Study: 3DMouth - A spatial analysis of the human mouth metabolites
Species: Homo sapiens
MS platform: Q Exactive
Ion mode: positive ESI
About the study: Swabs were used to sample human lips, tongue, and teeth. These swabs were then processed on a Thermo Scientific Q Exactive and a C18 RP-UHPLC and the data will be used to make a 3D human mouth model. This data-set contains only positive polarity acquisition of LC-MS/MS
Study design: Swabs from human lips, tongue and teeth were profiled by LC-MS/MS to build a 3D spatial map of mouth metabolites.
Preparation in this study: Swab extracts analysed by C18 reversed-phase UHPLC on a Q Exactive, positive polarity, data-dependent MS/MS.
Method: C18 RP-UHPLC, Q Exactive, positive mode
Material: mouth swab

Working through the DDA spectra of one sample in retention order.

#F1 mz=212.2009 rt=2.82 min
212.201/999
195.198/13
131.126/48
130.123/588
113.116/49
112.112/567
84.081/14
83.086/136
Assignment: Ion C13H26NO+, likely [M+H]+ of C13H25NO; structure open.
Structure candidates for C13H25NO [M+H]+, most likely first: N-cyclohexyl-N-methylcyclohexanamine oxide, C[N+]([O-])(C1CCCCC1)C1CCCCC1 (in silico), p=0.09 | 2-[cyclohexyl(methyl)amino]cyclohexan-1-ol, CN(C1CCCCC1)C1CCCCC1O, p=0.07 | none of these, p=0.84

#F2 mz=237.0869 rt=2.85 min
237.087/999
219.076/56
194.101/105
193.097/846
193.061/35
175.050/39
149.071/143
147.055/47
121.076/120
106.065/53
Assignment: Composition C11H13N2O4+; not identified further.

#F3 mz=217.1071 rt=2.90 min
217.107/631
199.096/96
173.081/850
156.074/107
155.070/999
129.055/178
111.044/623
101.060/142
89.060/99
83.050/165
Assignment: Composition C10H17O5+; not identified further.

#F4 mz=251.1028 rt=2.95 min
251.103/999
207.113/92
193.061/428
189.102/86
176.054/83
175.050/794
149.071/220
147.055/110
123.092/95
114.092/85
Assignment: Ion C12H15N2O4+, likely [M+H]+ of C12H14N2O4; structure open.

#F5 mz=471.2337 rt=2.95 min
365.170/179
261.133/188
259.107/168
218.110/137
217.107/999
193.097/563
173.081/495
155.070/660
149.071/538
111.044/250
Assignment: Ion C22H35N2O9+, likely [M+H]+ of C22H34N2O9; structure open.

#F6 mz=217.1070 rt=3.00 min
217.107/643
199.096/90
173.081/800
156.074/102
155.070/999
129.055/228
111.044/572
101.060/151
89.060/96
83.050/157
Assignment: Composition C10H17O5+; not identified further.

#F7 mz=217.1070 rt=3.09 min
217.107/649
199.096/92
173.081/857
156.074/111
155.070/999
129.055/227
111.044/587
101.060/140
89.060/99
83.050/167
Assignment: Composition C10H17O5+; not identified further.

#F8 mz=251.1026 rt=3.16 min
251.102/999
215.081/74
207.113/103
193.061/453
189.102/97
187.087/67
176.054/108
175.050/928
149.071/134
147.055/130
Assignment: Ion C12H15N2O4+, likely [M+H]+ of C12H14N2O4; structure open.
